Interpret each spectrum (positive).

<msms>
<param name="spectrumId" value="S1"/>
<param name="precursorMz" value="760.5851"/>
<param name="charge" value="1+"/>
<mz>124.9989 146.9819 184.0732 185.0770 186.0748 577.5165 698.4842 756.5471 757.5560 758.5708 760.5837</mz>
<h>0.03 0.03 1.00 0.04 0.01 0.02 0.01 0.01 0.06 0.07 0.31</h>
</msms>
Ion C42H83NO8P+, likely [M+H]+ of C42H82NO8P; structure open. Class: Glycerophospholipids. Retention time: 547 s.
Annotated peaks: 184.0732: C5H15NO4P+; 760.5837: C42H83NO8P+ precursor

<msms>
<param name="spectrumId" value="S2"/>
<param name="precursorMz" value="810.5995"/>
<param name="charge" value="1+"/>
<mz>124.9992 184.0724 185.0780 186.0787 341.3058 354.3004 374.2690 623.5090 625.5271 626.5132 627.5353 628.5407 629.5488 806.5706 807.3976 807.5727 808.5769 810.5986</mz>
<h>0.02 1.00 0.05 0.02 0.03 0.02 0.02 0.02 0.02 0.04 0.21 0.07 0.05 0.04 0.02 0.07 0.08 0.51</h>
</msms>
Fragments are those of a phosphatidylcholine. Mass fits PC 38:4, C46H84NO8P, as [M+H]+. Retention time: 528 s.
Annotated peaks: 184.0724: C5H15NO4P+; 627.5353: C41H71O4+; 629.5488: C41H73O4+; 810.5986: C46H85NO8P+ precursor

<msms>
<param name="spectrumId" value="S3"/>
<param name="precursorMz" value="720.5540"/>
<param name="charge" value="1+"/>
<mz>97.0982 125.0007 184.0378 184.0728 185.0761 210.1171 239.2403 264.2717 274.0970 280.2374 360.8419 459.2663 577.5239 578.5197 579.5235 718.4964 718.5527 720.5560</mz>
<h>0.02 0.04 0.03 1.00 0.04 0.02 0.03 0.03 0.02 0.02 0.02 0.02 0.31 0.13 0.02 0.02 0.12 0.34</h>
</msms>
phosphatidylcholine; PC 31:0; C39H78NO8P; [M+H]+. Retention time: 517 s.
Annotated peaks: 184.0728: C5H15NO4P+; 720.5560: C39H79NO8P+ precursor

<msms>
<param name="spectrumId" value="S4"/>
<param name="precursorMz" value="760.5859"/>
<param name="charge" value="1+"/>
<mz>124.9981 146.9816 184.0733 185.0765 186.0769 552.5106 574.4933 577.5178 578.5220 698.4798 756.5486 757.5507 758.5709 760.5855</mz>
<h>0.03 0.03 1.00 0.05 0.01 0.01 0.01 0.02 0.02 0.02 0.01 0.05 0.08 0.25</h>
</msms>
Ion C42H83NO8P+, likely [M+H]+ of C42H82NO8P; structure open. Class: Glycerophospholipids. Retention time: 544 s.
Annotated peaks: 184.0733: C5H15NO4P+; 760.5855: C42H83NO8P+ precursor

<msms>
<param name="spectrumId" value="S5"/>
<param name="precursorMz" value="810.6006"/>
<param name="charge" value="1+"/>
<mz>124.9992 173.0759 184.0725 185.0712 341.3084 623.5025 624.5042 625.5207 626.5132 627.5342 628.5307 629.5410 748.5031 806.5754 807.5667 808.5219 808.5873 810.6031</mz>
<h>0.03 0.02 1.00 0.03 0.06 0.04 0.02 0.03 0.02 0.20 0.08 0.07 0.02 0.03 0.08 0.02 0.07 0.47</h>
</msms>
PC 38:4, C46H84NO8P, [M+H]+; phosphatidylcholine by its class-specific fragments. Retention time: 529 s.
Annotated peaks: 184.0725: C5H15NO4P+; 627.5342: C41H71O4+; 628.5307: C40H70NO4+; 810.6031: C46H85NO8P+ precursor

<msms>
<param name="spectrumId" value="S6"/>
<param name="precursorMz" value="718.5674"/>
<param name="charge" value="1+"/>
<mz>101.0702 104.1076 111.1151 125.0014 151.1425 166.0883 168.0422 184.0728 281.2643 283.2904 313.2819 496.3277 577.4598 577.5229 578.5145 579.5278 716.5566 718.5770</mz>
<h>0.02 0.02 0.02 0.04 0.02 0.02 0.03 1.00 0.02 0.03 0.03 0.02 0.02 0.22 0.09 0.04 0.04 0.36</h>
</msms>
Ion C40H81NO7P+, likely [M+H]+ of C40H80NO7P; structure open. Class: Glycerophospholipids. Retention time: 537 s.
Annotated peaks: 184.0728: C5H15NO4P+; 578.5145: C36H68NO4+; 718.5770: C40H81NO7P+ precursor

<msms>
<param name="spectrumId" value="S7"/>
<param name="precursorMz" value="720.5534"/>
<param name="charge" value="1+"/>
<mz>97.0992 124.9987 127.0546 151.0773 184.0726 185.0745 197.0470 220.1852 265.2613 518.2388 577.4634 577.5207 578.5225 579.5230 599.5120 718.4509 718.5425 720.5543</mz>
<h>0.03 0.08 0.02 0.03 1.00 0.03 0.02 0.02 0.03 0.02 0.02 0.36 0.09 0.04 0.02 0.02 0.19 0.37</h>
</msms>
Fragments are those of a phosphatidylcholine. Mass fits PC 31:0, C39H78NO8P, as [M+H]+. Sum composition; the individual chains are not resolved. Retention time: 516 s.
Annotated peaks: 124.9987: C2H6O4P+; 184.0726: C5H15NO4P+; 577.5207: C37H69O4+; 720.5543: C39H79NO8P+ precursor

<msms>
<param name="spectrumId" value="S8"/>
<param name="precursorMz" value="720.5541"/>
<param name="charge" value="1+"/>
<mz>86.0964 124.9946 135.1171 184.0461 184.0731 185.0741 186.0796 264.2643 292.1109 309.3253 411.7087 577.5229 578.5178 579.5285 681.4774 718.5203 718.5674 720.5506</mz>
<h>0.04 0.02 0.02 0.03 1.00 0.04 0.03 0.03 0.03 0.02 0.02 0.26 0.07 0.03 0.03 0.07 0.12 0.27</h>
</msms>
PC 31:0, C39H78NO8P, [M+H]+; phosphatidylcholine by its class-specific fragments. Retention time: 514 s.
Annotated peaks: 86.0964: C5H12N+; 184.0731: C5H15NO4P+; 720.5506: C39H79NO8P+ precursor

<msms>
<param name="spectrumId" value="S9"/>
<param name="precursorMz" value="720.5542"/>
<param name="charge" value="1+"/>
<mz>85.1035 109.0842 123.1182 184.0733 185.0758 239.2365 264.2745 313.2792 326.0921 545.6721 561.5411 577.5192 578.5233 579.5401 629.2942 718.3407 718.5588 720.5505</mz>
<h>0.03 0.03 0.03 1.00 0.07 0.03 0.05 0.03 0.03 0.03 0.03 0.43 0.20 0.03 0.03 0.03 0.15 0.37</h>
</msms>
[M+H]+ of PC 31:0, C39H78NO8P (rule-based lipid annotation). Sum composition; the individual chains are not resolved. Retention time: 510 s.
Annotated peaks: 184.0733: C5H15NO4P+; 577.5192: C37H69O4+; 720.5505: C39H79NO8P+ precursor

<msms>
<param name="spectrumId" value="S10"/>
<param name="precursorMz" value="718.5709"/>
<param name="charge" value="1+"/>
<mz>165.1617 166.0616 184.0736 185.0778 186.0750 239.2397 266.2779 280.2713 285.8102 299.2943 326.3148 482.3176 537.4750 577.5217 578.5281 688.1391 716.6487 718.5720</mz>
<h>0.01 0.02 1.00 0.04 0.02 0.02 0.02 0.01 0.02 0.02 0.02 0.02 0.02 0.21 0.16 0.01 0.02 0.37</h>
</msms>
Level 3: PC O-32:1 | C40H80NO7P | [M+H]+. Retention time: 534 s.
Annotated peaks: 184.0736: C5H15NO4P+; 577.5217: C37H69O4+; 578.5281: C33H73NO4P+; 718.5720: C40H81NO7P+ precursor

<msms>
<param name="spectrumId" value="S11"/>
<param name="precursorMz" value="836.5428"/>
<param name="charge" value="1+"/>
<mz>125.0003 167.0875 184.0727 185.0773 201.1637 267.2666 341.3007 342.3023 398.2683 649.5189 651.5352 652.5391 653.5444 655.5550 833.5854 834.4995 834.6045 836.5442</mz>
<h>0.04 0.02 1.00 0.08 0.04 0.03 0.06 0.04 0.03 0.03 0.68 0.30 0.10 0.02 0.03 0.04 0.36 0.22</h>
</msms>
[M+H]+ of PS 40:6, C46H78NO10P (rule-based lipid annotation). Retention time: 520 s.

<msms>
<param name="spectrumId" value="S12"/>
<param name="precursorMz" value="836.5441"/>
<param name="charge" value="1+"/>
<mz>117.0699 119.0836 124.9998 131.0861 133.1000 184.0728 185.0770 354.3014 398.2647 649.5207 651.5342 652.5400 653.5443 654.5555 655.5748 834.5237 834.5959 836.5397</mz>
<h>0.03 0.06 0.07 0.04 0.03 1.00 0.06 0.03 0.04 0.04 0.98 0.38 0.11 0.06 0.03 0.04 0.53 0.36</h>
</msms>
Lipid: PS 40:6 (C46H78NO10P, [M+H]+). Sum composition; the individual chains are not resolved. Retention time: 519 s.
Annotated peaks: 131.0861: C10H11+; 836.5397: C46H79NO10P+ precursor

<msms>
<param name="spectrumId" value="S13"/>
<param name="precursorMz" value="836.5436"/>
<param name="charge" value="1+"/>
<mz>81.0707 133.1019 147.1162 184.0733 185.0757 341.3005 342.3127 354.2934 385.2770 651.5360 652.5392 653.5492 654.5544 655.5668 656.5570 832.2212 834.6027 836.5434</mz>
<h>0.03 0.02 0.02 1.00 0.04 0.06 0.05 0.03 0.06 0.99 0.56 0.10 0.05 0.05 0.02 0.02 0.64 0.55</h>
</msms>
phosphatidylserine; PS 40:6; C46H78NO10P; [M+H]+. Retention time: 515 s.
Annotated peaks: 653.5492: C43H73O4+; 655.5668: C43H75O4+; 836.5434: C46H79NO10P+ precursor

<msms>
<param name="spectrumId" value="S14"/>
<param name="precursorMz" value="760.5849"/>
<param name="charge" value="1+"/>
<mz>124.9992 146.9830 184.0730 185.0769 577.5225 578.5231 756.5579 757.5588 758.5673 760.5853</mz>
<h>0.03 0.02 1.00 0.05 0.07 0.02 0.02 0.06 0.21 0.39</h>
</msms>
phosphatidylcholine; PC 34:1; C42H82NO8P; [M+H]+. Retention time: 542 s.
Annotated peaks: 184.0730: C5H15NO4P+; 760.5853: C42H83NO8P+ precursor

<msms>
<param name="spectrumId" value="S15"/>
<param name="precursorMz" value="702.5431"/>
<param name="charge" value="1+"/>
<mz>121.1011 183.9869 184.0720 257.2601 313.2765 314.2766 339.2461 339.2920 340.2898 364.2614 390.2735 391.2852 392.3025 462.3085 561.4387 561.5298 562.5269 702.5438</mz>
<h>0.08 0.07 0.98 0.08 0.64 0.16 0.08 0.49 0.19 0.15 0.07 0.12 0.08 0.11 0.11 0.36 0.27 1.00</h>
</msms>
Composition C39H77NO7P+; not identified further. Class: Glycerophospholipids. Retention time: 539 s.
Annotated peaks: 121.1011: C9H13+; 184.0720: C5H15NO4P+; 390.2735: C20H41NO4P+; 562.5269: C33H73NO3P+; 702.5438: C39H77NO7P+ precursor

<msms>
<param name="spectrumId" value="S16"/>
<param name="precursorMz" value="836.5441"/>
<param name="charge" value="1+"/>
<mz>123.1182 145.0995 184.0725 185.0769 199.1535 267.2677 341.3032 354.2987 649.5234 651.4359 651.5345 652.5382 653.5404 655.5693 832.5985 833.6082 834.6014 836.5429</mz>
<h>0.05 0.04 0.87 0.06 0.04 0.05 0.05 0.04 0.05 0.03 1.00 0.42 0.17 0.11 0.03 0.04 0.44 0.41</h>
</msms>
Level 3: PS 40:6 | C46H78NO10P | [M+H]+. Sum composition; the individual chains are not resolved. Retention time: 512 s.
Annotated peaks: 267.2677: C18H35O+; 341.3032: C21H41O3+; 655.5693: C43H75O4+; 836.5429: C46H79NO10P+ precursor

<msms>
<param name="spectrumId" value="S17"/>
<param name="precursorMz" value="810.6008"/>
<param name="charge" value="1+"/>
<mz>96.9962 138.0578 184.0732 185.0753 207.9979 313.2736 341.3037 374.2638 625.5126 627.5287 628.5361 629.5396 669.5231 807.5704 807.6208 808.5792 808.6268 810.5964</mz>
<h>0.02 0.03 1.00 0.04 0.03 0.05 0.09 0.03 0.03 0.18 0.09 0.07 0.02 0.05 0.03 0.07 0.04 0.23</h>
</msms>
Lipid: PC 38:4 (C46H84NO8P, [M+H]+). Retention time: 524 s.
Annotated peaks: 184.0732: C5H15NO4P+; 313.2736: C19H37O3+; 341.3037: C21H41O3+; 810.5964: C46H85NO8P+ precursor

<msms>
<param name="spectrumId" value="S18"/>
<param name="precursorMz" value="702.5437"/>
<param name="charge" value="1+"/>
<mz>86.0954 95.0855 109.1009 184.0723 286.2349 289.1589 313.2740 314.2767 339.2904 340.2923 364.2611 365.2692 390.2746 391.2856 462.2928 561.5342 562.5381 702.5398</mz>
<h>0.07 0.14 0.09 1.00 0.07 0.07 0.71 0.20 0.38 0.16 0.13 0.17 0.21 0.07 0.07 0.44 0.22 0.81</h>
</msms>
Composition C39H77NO7P+; not identified further. Class: Glycerophospholipids. Retention time: 540 s.
Annotated peaks: 86.0954: C5H12N+; 95.0855: C7H11+; 109.1009: C8H13+; 184.0723: C5H15NO4P+; 286.2349: C16H32NO3+; 289.1589: C21H21O+; 313.2740: C19H37O3+; 339.2904: C21H39O3+; 365.2692: C22H37O4+; 390.2746: C20H41NO4P+; 561.5342: C34H74O3P+; 702.5398: C39H77NO7P+ precursor

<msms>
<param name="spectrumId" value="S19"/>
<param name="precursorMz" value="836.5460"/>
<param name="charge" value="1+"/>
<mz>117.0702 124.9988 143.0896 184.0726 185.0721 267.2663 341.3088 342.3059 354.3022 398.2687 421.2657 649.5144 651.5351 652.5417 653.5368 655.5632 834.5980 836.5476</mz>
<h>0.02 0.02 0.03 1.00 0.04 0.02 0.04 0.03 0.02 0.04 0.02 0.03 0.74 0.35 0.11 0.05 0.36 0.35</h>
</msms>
Fragments are those of a phosphatidylserine. Mass fits PS 40:6, C46H78NO10P, as [M+H]+. Retention time: 517 s.
Annotated peaks: 652.5417: C39H75NO4P+; 655.5632: C43H75O4+; 836.5476: C46H79NO10P+ precursor

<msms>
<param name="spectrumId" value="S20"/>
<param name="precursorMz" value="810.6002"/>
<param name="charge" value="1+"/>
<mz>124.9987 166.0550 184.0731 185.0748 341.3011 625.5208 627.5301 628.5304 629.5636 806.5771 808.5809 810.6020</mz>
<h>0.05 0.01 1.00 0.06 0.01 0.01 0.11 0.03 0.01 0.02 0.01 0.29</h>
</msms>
[M+H]+ of PC 38:4, C46H84NO8P (rule-based lipid annotation). Retention time: 545 s.
Annotated peaks: 124.9987: C2H6O4P+; 184.0731: C5H15NO4P+; 810.6020: C46H85NO8P+ precursor

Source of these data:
Acquired on: maXis
Run type: blank
Data set: CalTech murine model autism study
Keywords: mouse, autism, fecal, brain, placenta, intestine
